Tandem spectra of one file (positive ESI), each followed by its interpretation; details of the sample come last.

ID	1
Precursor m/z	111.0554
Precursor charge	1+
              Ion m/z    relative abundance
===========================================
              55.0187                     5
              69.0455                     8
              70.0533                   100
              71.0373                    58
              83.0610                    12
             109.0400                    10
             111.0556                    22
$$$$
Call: Ion formula C5H7N2O+; adduct and structure open. tR 12.5 min.
Peak formulas, by exact mass: 111.0556 = precursor | 83.0610 = C4H7N2+ (loss of CO) | 69.0455 = C3H5N2+ (loss of C2H2O) | 55.0187 = C3H3O+ (loss of C2H4N2)

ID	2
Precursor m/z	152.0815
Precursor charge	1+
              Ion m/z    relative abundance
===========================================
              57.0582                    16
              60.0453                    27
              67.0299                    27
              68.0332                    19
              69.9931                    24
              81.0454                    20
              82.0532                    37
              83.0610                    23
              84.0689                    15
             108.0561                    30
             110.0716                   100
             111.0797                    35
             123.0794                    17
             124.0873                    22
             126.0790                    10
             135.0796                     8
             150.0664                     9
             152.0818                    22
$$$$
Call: Ion formula C7H10N3O+; adduct and structure open. tR 12.4 min.
Peak formulas, by exact mass: 152.0818 = precursor | 124.0873 = C6H10N3+ (loss of CO) | 123.0794 = C6H9N3+• | 110.0716 = C5H8N3+ (loss of C2H2O) | 108.0561 = C5H6N3+ (loss of C2H4O) | 83.0610 = C4H7N2+ (loss of C3H3NO) | 81.0454 = C4H5N2+ (loss of C3H5NO) | 67.0299 = C3H3N2+ (loss of C4H7NO) | 60.0453 = C2H6NO+ (loss of C5H4N2)

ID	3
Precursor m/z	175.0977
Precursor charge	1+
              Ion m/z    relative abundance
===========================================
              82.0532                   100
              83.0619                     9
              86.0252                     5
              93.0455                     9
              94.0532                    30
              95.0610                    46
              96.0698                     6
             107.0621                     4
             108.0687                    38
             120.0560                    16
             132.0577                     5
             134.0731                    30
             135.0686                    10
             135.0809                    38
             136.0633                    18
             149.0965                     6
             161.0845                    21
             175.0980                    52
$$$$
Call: Ion formula C9H11N4+; adduct and structure open. This ion alone may not settle the call. tR 12.5 min.
Peak formulas, by exact mass: 175.0980 = precursor | 120.0560 = C6H6N3+ (loss of C3H5N) | 108.0687 = C6H8N2+• | 95.0610 = C5H7N2+ (loss of C4H4N2) | 94.0532 = C5H6N2+• | 93.0455 = C5H5N2+ (loss of C4H6N2)

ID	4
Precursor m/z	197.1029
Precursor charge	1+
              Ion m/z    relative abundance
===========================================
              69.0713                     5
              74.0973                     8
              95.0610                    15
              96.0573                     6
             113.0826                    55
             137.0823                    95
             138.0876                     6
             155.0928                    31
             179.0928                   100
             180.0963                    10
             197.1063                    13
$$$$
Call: Ion C8H13N4O2+, likely [M+H]+ of C8H12N4O2; structure open. tR 12.4 min.
Peak formulas, by exact mass: 179.0928 = C8H11N4O+ (loss of H2O) | 155.0928 = C6H11N4O+ (loss of C2H2O) | 137.0823 = C6H9N4+ (loss of C2H4O2) | 113.0826 = C4H9N4+ (loss of C4H4O2) | 95.0610 = C5H7N2+ (loss of C3H6N2O2)

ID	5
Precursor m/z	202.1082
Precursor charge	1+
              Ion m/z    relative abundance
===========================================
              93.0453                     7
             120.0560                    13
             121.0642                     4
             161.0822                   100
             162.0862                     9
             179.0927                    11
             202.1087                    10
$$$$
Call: Ion formula C10H12N5+; adduct and structure open. tR 12.4 min.
Peak formulas, by exact mass: 202.1087 = precursor | 161.0822 = C8H9N4+ (loss of C2H3N) | 120.0560 = C6H6N3+ (loss of C4H6N2) | 93.0453 = C5H5N2+ (loss of C5H7N3)

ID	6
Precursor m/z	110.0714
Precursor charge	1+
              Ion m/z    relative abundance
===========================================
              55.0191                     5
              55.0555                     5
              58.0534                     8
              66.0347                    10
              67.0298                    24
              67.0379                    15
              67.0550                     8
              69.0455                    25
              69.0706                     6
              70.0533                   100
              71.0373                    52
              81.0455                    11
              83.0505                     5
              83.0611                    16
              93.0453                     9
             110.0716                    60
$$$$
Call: Ion C5H8N3+, likely [M+H]+ of C5H7N3; structure open. tR 12.4 min.
Peak formulas, by exact mass: 110.0716 = precursor | 93.0453 = C5H5N2+ (loss of NH3) | 83.0611 = C4H7N2+ (loss of HCN) | 81.0455 = C4H5N2+ (loss of CH3N) | 69.0455 = C3H5N2+ (loss of C2H3N) | 67.0298 = C3H3N2+ (loss of C2H5N) | 66.0347 = C4H4N+ (loss of CH4N2)

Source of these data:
Study organism: Law enforcement seizures, Powder
Preparation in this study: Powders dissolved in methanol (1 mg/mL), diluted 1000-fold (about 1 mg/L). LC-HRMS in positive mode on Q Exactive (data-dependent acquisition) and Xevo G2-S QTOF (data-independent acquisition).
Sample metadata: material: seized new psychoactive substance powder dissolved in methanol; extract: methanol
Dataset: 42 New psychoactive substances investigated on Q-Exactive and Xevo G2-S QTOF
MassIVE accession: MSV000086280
